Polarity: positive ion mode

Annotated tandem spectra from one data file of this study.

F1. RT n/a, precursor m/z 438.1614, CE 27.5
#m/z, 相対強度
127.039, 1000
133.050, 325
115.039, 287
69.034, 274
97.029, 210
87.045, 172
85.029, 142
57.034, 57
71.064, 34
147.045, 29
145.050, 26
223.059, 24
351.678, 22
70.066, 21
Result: Ion C17H28NO12+, likely [M+NH4]+ of C17H24O12; structure open.
Possible structures for C17H24O12 [M+NH4]+ (probability): Cc1occc(=O)c1OC1OC(COC2OCC(O)(CO)C2O)C(O)C(O)C1O 0.19; Cc1oc(=O)ccc1OC1OC(COC2OCC(O)(CO)C2O)C(O)C(O)C1O 0.13; not listed 0.68
Annotated peaks: 133.050 = C5H9O4+; 127.039 = C6H7O3+; 115.039 = C5H7O3+; 97.029 = C5H5O2+; 87.045 = C4H7O2+; 85.029 = C4H5O2+; 69.034 = C4H5O+; 57.034 = C3H5O+

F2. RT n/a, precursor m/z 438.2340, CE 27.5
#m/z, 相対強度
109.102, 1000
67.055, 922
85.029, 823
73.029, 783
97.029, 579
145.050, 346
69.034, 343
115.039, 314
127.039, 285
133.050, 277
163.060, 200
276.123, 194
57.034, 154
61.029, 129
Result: Ion C19H36NO10+, likely [M+NH4]+ of C19H32O10; structure open. Class: Fatty Acyls.
Possible structures for C19H32O10 [M+NH4]+ (probability): C=CC(CCC=CC)OC1OC(COC2OCC(O)C(O)C2O)C(O)C(O)C1O (in silico) 0.13; not listed 0.87
Annotated peaks: 163.060 = C6H11O5+; 145.050 = C6H9O4+; 133.050 = C5H9O4+; 127.039 = C6H7O3+; 115.039 = C5H7O3+; 109.102 = C8H13+; 97.029 = C5H5O2+; 85.029 = C4H5O2+; 73.029 = C3H5O2+; 69.034 = C4H5O+; 67.055 = C5H7+; 61.029 = C2H5O2+; 57.034 = C3H5O+

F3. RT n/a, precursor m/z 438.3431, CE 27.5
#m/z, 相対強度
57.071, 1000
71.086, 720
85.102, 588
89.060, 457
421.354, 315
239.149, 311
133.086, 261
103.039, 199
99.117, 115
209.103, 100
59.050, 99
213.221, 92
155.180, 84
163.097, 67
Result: Ion C22H48NO7+, likely [M+NH4]+ of C22H44O7; structure open. Class: Carboxylic acids and derivatives.
Possible structures for C22H44O7 [M+NH4]+ (probability): 3,6,9,12,15-Pentaoxaheptacosanoicacid, CCCCCCCCCCCCOCCOCCOCCOCCOCC(=O)O 0.30; CCCCCCCCCCCCOC(=O)COCCOCCOCCOCCO (in silico) 0.04; not listed 0.66
Annotated peaks: 239.149 = C10H23O6+; 213.221 = C14H29O+; 209.103 = C8H17O6+; 163.097 = C7H15O4+; 155.180 = C11H23+; 133.086 = C6H13O3+; 103.039 = C4H7O3+; 99.117 = C7H15+; 89.060 = C4H9O2+; 85.102 = C6H13+; 71.086 = C5H11+; 59.050 = C3H7O+; 57.071 = C4H9+

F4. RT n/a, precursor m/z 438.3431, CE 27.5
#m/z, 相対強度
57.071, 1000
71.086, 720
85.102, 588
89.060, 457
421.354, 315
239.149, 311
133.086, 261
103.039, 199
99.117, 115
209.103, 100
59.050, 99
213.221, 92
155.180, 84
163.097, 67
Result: Ion C22H48NO7+, likely [M+NH4]+ of C22H44O7; structure open. Class: Carboxylic acids and derivatives.
Possible structures for C22H44O7 [M+NH4]+ (probability): 3,6,9,12,15-Pentaoxaheptacosanoicacid, CCCCCCCCCCCCOCCOCCOCCOCCOCC(=O)O 0.30; CCCCCCCCCCCCOC(=O)COCCOCCOCCOCCO (in silico) 0.04; not listed 0.66
Annotated peaks: 239.149 = C10H23O6+; 213.221 = C14H29O+; 209.103 = C8H17O6+; 163.097 = C7H15O4+; 155.180 = C11H23+; 133.086 = C6H13O3+; 103.039 = C4H7O3+; 99.117 = C7H15+; 89.060 = C4H9O2+; 85.102 = C6H13+; 71.086 = C5H11+; 59.050 = C3H7O+; 57.071 = C4H9+

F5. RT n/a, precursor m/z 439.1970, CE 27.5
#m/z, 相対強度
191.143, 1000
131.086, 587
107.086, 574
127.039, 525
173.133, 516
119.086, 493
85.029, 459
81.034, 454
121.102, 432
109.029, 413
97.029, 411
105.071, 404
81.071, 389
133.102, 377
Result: The ion is C22H31O9+.
Annotated peaks: 191.143 = C13H19O+; 173.133 = C13H17+; 133.102 = C10H13+; 131.086 = C10H11+; 127.039 = C6H7O3+; 121.102 = C9H13+; 119.086 = C9H11+; 109.029 = C6H5O2+; 107.086 = C8H11+; 105.071 = C8H9+; 97.029 = C5H5O2+; 85.029 = C4H5O2+; 81.071 = C6H9+; 81.034 = C5H5O+

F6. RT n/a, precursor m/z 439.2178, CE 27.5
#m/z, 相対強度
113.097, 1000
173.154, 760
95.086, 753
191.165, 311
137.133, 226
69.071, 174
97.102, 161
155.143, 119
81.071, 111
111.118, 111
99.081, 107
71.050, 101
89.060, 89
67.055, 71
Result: Ion C19H35O11+, likely [M+H]+ of C19H34O11; structure open.
Annotated peaks: 191.165 = C10H23O3+; 173.154 = C10H21O2+; 155.143 = C10H19O+; 137.133 = C10H17+; 113.097 = C7H13O+; 111.118 = C8H15+; 99.081 = C6H11O+; 97.102 = C7H13+; 95.086 = C7H11+; 89.060 = C4H9O2+; 81.071 = C6H9+; 71.050 = C4H7O+; 69.071 = C5H9+; 67.055 = C5H7+

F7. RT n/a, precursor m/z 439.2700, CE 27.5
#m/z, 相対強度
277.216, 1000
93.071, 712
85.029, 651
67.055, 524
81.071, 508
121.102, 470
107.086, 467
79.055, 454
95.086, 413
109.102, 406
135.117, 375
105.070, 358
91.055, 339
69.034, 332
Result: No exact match. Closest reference: FA 18:3;O ([M+H-H2O]+ 277.2162), shifted by +162.0528 (+C6H10O5). 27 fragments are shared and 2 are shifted. Ion formula C24H39O7+. Treat the relationship as a lead only.
Annotated peaks: 277.216 = C18H29O2+; 135.117 = C10H15+; 121.102 = C9H13+; 109.102 = C8H13+; 107.086 = C8H11+; 105.070 = C8H9+; 95.086 = C7H11+; 93.071 = C7H9+; 91.055 = C7H7+; 81.071 = C6H9+; 79.055 = C6H7+; 67.055 = C5H7+

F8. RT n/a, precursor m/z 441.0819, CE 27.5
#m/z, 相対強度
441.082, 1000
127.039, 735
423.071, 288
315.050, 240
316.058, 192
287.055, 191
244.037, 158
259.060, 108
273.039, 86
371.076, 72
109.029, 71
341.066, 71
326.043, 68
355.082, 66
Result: The ion is C22H17O10+.
Annotated peaks: 441.082 = precursor; 423.071 = C22H15O9+; 371.076 = C19H15O8+; 355.082 = C19H15O7+; 341.066 = C18H13O7+; 316.058 = C16H12O7+•; 315.050 = C16H11O7+; 287.055 = C15H11O6+; 273.039 = C14H9O6+; 259.060 = C14H11O5+; 244.037 = C13H8O5+•; 127.039 = C6H7O3+; 109.029 = C6H5O2+

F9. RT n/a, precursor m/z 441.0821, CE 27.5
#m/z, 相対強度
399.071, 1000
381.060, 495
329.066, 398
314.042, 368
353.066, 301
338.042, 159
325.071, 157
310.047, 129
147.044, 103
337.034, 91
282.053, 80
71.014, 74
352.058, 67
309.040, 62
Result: The ion is C22H17O10+.
Annotated peaks: 399.071 = C20H15O9+; 381.060 = C20H13O8+; 353.066 = C19H13O7+; 338.042 = C18H10O7+•; 329.066 = C17H13O7+; 325.071 = C18H13O6+; 314.042 = C16H10O7+•; 310.047 = C17H10O6+•; 309.040 = C17H9O6+; 147.044 = C9H7O2+; 71.014 = C3H3O2+

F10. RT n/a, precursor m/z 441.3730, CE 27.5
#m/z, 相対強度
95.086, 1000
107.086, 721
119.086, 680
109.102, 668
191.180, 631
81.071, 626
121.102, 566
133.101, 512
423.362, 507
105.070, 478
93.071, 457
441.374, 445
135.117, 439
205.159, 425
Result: The ion is C30H49O2+. Class: Prenol lipids.
Annotated peaks: 441.374 = precursor; 423.362 = C30H47O+; 205.159 = C14H21O+; 191.180 = C14H23+; 135.117 = C10H15+; 133.101 = C10H13+; 121.102 = C9H13+; 119.086 = C9H11+; 109.102 = C8H13+; 107.086 = C8H11+; 105.070 = C8H9+; 95.086 = C7H11+; 93.071 = C7H9+; 81.071 = C6H9+

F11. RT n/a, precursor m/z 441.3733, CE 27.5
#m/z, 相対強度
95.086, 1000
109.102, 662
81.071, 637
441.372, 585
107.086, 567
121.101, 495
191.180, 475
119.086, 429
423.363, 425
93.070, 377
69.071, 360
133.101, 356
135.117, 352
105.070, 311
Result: The ion is C30H49O2+. Class: Prenol lipids.
Possible structures for C30H48O2 [M+H]+ (probability): allobetulone, CC1(C)CCC23CCC4(C)C(CCC5C6(C)CCC(=O)C(C)(C)C6CCC54C)C2C1OC3 0.08; Betulinaldehyde, C=C(C)C1CCC2(C=O)CCC3(C)C(CCC4C5(C)CCC(O)C(C)(C)C5CCC43C)C12 0.04; CC1(C)CCC23CCC4(C)C(CCC5C6(C)C(=O)CCC(C)(C)C6CCC54C)C2C1OC3 0.04; C=C(C=O)C1CCC2(C)CCC3(C)C(CCC4C5(C)CCC(O)C(C)(C)C5CCC43C)C12 0.03; not listed 0.81
Annotated peaks: 441.372 = precursor; 423.363 = C30H47O+; 191.180 = C14H23+; 135.117 = C10H15+; 133.101 = C10H13+; 121.101 = C9H13+; 119.086 = C9H11+; 109.102 = C8H13+; 107.086 = C8H11+; 105.070 = C8H9+; 95.086 = C7H11+; 93.070 = C7H9+; 81.071 = C6H9+; 69.071 = C5H9+

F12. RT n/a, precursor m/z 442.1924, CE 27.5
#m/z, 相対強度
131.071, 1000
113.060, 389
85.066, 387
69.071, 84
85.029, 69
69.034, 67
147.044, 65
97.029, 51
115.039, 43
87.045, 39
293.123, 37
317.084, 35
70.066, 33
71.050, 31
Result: Ion C17H32NO12+, likely [M+NH4]+ of C17H28O12; structure open.
Annotated peaks: 147.044 = C9H7O2+; 131.071 = C6H11O3+; 115.039 = C5H7O3+; 113.060 = C6H9O2+; 97.029 = C5H5O2+; 85.066 = C5H9O+; 85.029 = C4H5O2+; 69.071 = C5H9+; 69.034 = C4H5O+

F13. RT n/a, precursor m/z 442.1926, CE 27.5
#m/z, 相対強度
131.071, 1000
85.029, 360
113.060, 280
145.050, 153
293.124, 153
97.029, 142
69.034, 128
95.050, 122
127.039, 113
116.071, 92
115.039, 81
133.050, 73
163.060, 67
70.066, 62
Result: Ion C17H32NO12+, likely [M+NH4]+ of C17H28O12; structure open.
Annotated peaks: 293.124 = C12H21O8+; 163.060 = C6H11O5+; 145.050 = C6H9O4+; 133.050 = C5H9O4+; 131.071 = C6H11O3+; 127.039 = C6H7O3+; 115.039 = C5H7O3+; 113.060 = C6H9O2+; 97.029 = C5H5O2+; 95.050 = C6H7O+; 85.029 = C4H5O2+; 69.034 = C4H5O+

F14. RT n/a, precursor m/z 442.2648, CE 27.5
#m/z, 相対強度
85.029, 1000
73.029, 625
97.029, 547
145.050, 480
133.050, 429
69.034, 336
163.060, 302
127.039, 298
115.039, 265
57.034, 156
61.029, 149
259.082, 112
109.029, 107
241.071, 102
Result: 2-octoxy-6-[[(2S,3R,4S,5R)-3,4,5-trihydroxyoxan-2-yl]oxymethyl]oxane-3,4,5-triol, C19H36O10, [M+NH4]+, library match (level 2). SMILES C1OC(OCC2OC(OCCCCCCCC)C(O)C(O)C2O)C(O)C(O)C1O A positional isomer or stereoisomer could give the same spectrum. (Lipids and lipid-like molecules > Fatty Acyls).
Annotated peaks: 241.071 = C11H13O6+; 163.060 = C6H11O5+; 145.050 = C6H9O4+; 133.050 = C5H9O4+; 127.039 = C6H7O3+; 115.039 = C5H7O3+; 109.029 = C6H5O2+; 97.029 = C5H5O2+; 85.029 = C4H5O2+; 73.029 = C3H5O2+; 69.034 = C4H5O+; 61.029 = C2H5O2+; 57.034 = C3H5O+

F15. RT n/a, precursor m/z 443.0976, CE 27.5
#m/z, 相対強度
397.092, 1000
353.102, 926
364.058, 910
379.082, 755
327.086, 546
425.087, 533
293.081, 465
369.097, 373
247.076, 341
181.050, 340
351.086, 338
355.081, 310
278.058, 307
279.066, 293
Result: The ion is C22H19O10+.
Annotated peaks: 425.087 = C22H17O9+; 397.092 = C21H17O8+; 379.082 = C21H15O7+; 369.097 = C20H17O7+; 364.058 = C20H12O7+•; 355.081 = C19H15O7+; 353.102 = C20H17O6+; 351.086 = C20H15O6+; 327.086 = C18H15O6+; 293.081 = C18H13O4+; 279.066 = C17H11O4+; 278.058 = C17H10O4+•; 247.076 = C17H11O2+; 181.050 = C9H9O4+

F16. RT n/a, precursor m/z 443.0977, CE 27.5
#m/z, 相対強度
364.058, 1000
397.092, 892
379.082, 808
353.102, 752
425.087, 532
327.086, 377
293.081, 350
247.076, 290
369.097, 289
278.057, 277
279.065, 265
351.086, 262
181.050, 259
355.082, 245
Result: The ion is C22H19O10+.
Annotated peaks: 425.087 = C22H17O9+; 397.092 = C21H17O8+; 379.082 = C21H15O7+; 369.097 = C20H17O7+; 364.058 = C20H12O7+•; 355.082 = C19H15O7+; 353.102 = C20H17O6+; 351.086 = C20H15O6+; 327.086 = C18H15O6+; 293.081 = C18H13O4+; 279.065 = C17H11O4+; 278.057 = C17H10O4+•; 247.076 = C17H11O2+; 181.050 = C9H9O4+

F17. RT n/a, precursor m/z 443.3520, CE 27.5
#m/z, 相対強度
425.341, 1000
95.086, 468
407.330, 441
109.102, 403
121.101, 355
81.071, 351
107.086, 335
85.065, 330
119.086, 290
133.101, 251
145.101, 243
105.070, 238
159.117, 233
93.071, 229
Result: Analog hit: Panaxatriol | CC1(C)CCCC(C)(C2CCC3(C)C2C(O)CC2C4(C)CCC(O)C(C)(C)C4C(O)CC23C)O1 | [M+H-H2O]+ | delta -16.0313 | -CH4. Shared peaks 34, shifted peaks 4. That gives C29H47O3+. The formula is firmer than the structure.
Annotated peaks: 425.341 = C29H45O2+; 407.330 = C29H43O+; 159.117 = C12H15+; 145.101 = C11H13+; 133.101 = C10H13+; 121.101 = C9H13+; 119.086 = C9H11+; 109.102 = C8H13+; 107.086 = C8H11+; 105.070 = C8H9+; 95.086 = C7H11+; 93.071 = C7H9+; 81.071 = C6H9+

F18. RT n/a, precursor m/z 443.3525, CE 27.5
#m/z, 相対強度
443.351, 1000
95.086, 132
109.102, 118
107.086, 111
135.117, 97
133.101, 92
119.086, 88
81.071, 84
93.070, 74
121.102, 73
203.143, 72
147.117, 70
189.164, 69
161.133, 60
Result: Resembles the [M+H-H2O]+ spectrum of Panaxatriol (CC1(C)CCCC(C)(C2CCC3(C)C2C(O)CC2C4(C)CCC(O)C(C)(C)C4C(O)CC23C)O1, m/z 459.3833); the precursor differs by -CH4. (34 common, 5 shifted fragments) That gives C29H47O3+. The formula is firmer than the structure.
Annotated peaks: 443.351 = precursor; 189.164 = C14H21+; 161.133 = C12H17+; 147.117 = C11H15+; 135.117 = C10H15+; 133.101 = C10H13+; 121.102 = C9H13+; 119.086 = C9H11+; 109.102 = C8H13+; 107.086 = C8H11+; 95.086 = C7H11+; 93.070 = C7H9+; 81.071 = C6H9+

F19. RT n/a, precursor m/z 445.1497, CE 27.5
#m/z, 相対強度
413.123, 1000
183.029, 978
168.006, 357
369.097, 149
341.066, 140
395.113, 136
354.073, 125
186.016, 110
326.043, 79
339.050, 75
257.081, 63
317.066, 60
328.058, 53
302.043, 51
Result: Tentative composition C23H25O9+.
Annotated peaks: 413.123 = C22H21O8+; 395.113 = C22H19O7+; 369.097 = C20H17O7+; 354.073 = C19H14O7+•; 341.066 = C18H13O7+; 317.066 = C16H13O7+; 257.081 = C15H13O4+; 186.016 = C7H6O6+•; 183.029 = C8H7O5+; 168.006 = C7H4O5+•

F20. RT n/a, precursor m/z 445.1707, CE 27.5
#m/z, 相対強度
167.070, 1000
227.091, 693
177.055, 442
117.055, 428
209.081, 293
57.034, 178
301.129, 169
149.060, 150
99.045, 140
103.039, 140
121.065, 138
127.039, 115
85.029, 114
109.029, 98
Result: Ion C20H29O11+, likely [M+H]+ of C20H28O11; structure open.
Annotated peaks: 301.129 = C14H21O7+; 227.091 = C11H15O5+; 209.081 = C11H13O4+; 177.055 = C10H9O3+; 167.070 = C9H11O3+; 149.060 = C9H9O2+; 127.039 = C6H7O3+; 121.065 = C8H9O+; 117.055 = C5H9O3+; 109.029 = C6H5O2+; 103.039 = C4H7O3+; 99.045 = C5H7O2+; 85.029 = C4H5O2+; 57.034 = C3H5O+

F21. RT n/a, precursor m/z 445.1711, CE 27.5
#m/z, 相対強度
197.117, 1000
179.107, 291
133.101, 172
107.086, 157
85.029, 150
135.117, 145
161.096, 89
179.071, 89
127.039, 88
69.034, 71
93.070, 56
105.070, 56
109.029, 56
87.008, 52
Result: Ion C20H29O11+, likely [M+H]+ of C20H28O11; structure open.
Possible structures for C20H28O11 [M+H]+ (probability): CC1(C)CC(OC2OC(COC(=O)CC(=O)O)C(O)C(O)C2O)CC2(C)OC(=O)C=C12 (in silico) 0.11; not listed 0.89
Annotated peaks: 197.117 = C11H17O3+; 179.107 = C11H15O2+; 179.071 = C10H11O3+; 161.096 = C11H13O+; 135.117 = C10H15+; 133.101 = C10H13+; 127.039 = C6H7O3+; 109.029 = C6H5O2+; 107.086 = C8H11+; 105.070 = C8H9+; 93.070 = C7H9+; 87.008 = C3H3O3+; 85.029 = C4H5O2+; 69.034 = C4H5O+

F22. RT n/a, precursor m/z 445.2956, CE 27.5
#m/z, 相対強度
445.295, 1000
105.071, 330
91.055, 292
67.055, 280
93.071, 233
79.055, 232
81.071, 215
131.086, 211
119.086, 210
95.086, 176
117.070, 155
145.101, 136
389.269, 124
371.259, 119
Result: The ion is C27H41O5+.
Annotated peaks: 445.295 = precursor; 389.269 = C24H37O4+; 371.259 = C24H35O3+; 145.101 = C11H13+; 131.086 = C10H11+; 119.086 = C9H11+; 117.070 = C9H9+; 105.071 = C8H9+; 95.086 = C7H11+; 93.071 = C7H9+; 91.055 = C7H7+; 81.071 = C6H9+; 79.055 = C6H7+; 67.055 = C5H7+

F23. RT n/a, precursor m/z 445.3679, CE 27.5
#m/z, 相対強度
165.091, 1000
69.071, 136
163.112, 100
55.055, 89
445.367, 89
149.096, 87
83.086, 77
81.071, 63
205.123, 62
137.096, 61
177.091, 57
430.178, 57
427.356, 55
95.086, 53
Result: The ion is C29H49O3+. Class: Prenol lipids.
Annotated peaks: 445.367 = precursor; 427.356 = C29H47O2+; 205.123 = C13H17O2+; 177.091 = C11H13O2+; 165.091 = C10H13O2+; 163.112 = C11H15O+; 149.096 = C10H13O+; 137.096 = C9H13O+; 95.086 = C7H11+; 83.086 = C6H11+; 81.071 = C6H9+; 69.071 = C5H9+; 55.055 = C4H7+

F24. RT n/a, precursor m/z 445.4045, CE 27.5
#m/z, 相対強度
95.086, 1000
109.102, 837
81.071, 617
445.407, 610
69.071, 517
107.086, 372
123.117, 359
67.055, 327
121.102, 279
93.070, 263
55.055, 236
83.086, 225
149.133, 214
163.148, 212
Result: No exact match. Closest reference: Protopanaxadiol, CC(C)=CCCC(C)(O)C1CCC2(C)C1C(O)CC1C3(C)CCC(O)C(C)(C)C3CCC12C ([M+H-H2O]+ 443.3884), shifted by +2.0157 (+H2). 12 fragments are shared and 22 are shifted. That gives C30H53O2+. Suggests two more hydrogens (a reduced form). The formula is firmer than the structure.
Annotated peaks: 445.407 = precursor; 163.148 = C12H19+; 149.133 = C11H17+; 123.117 = C9H15+; 121.102 = C9H13+; 109.102 = C8H13+; 107.086 = C8H11+; 95.086 = C7H11+; 93.070 = C7H9+; 83.086 = C6H11+; 81.071 = C6H9+; 69.071 = C5H9+; 67.055 = C5H7+; 55.055 = C4H7+

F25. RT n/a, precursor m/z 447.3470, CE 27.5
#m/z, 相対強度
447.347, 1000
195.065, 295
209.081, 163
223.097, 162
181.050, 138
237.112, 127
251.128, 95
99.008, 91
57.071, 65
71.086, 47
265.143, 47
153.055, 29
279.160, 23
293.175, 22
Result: The ion is C28H47O4+.
Possible structures for C28H46O4 [M+H]+ (probability): CCCCCCCCCCCCCCCCCC1CC(=O)c2c(O)c(C)c(O)c(C)c2O1 0.07; CCCCC=CCCCCCCCCCCCCCCCC1=C(O)C(=O)C(C)=C(O)C1=O 0.03; CCCCC=CCCCCCCCCCCCCCCCCC1=C(O)C(=O)C=C(O)C1=O (in silico) 0.03; not listed 0.87
Annotated peaks: 447.347 = precursor; 293.175 = C17H25O4+; 279.160 = C16H23O4+; 265.143 = C15H21O4+; 251.128 = C14H19O4+; 237.112 = C13H17O4+; 223.097 = C12H15O4+; 209.081 = C11H13O4+; 195.065 = C10H11O4+; 181.050 = C9H9O4+; 153.055 = C8H9O3+; 99.008 = C4H3O3+; 71.086 = C5H11+; 57.071 = C4H9+

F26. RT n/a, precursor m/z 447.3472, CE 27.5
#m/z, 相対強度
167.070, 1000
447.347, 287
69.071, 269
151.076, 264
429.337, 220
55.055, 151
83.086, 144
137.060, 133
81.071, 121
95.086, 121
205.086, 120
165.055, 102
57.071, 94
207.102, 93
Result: The ion is C28H47O4+.
Annotated peaks: 447.347 = precursor; 429.337 = C28H45O3+; 207.102 = C12H15O3+; 205.086 = C12H13O3+; 167.070 = C9H11O3+; 165.055 = C9H9O3+; 151.076 = C9H11O2+; 137.060 = C8H9O2+; 95.086 = C7H11+; 83.086 = C6H11+; 81.071 = C6H9+; 69.071 = C5H9+; 57.071 = C4H9+; 55.055 = C4H7+

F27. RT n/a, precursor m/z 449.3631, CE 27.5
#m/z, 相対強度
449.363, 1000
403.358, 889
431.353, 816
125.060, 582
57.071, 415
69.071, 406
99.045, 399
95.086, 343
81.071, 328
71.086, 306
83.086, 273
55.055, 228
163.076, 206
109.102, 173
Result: The ion is C28H49O4+.
Annotated peaks: 449.363 = precursor; 431.353 = C28H47O3+; 403.358 = C27H47O2+; 163.076 = C10H11O2+; 125.060 = C7H9O2+; 109.102 = C8H13+; 99.045 = C5H7O2+; 95.086 = C7H11+; 83.086 = C6H11+; 81.071 = C6H9+; 71.086 = C5H11+; 69.071 = C5H9+; 57.071 = C4H9+; 55.055 = C4H7+

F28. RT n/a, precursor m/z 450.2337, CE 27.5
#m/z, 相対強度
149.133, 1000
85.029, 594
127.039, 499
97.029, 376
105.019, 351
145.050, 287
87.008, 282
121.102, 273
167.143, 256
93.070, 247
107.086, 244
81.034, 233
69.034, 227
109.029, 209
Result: Ion C20H36NO10+, likely [M+NH4]+ of C20H32O10; structure open.
Annotated peaks: 167.143 = C11H19O+; 149.133 = C11H17+; 145.050 = C6H9O4+; 127.039 = C6H7O3+; 121.102 = C9H13+; 109.029 = C6H5O2+; 107.086 = C8H11+; 105.019 = C3H5O4+; 97.029 = C5H5O2+; 93.070 = C7H9+; 87.008 = C3H3O3+; 85.029 = C4H5O2+; 81.034 = C5H5O+; 69.034 = C4H5O+

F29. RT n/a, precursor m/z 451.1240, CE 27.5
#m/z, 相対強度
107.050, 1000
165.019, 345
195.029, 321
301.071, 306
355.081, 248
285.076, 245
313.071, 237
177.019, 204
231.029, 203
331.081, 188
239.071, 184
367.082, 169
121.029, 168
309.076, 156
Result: [M+H]+ of C21H22O11; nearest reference OC1C(=O)c2c(cc(O)c(C3OC(CO)C(O)C(O)C3O)c2O)OC1c1ccc(O)cc1, or a close isomer. Compound class: Flavonoids.
Annotated peaks: 367.082 = C20H15O7+; 355.081 = C19H15O7+; 313.071 = C17H13O6+; 309.076 = C18H13O5+; 301.071 = C16H13O6+; 285.076 = C16H13O5+; 239.071 = C15H11O3+; 231.029 = C12H7O5+; 195.029 = C9H7O5+; 177.019 = C9H5O4+; 165.019 = C8H5O4+; 121.029 = C7H5O2+; 107.050 = C7H7O+

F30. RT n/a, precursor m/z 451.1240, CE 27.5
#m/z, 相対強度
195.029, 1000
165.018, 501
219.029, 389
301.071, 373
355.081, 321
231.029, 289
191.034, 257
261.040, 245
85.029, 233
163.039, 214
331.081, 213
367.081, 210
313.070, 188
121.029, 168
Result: C21H22O11, seen as [M+H]+. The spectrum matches 2-(3,4-dihydroxyphenyl)-5,7-dihydroxy-6-[3,4,5-trihydroxy-6-(hydroxymethyl)oxan-2-yl]-2,3-dihydrochromen-4-one, O=C1CC(c2ccc(O)c(O)c2)Oc2cc(O)c(C3OC(CO)C(O)C(O)C3O)c(O)c21 (MSI level 2). (Phenylpropanoids and polyketides / Flavonoids).
Annotated peaks: 367.081 = C20H15O7+; 355.081 = C19H15O7+; 331.081 = C17H15O7+; 313.070 = C17H13O6+; 301.071 = C16H13O6+; 261.040 = C13H9O6+; 231.029 = C12H7O5+; 219.029 = C11H7O5+; 195.029 = C9H7O5+; 191.034 = C10H7O4+; 165.018 = C8H5O4+; 163.039 = C9H7O3+; 121.029 = C7H5O2+; 85.029 = C4H5O2+
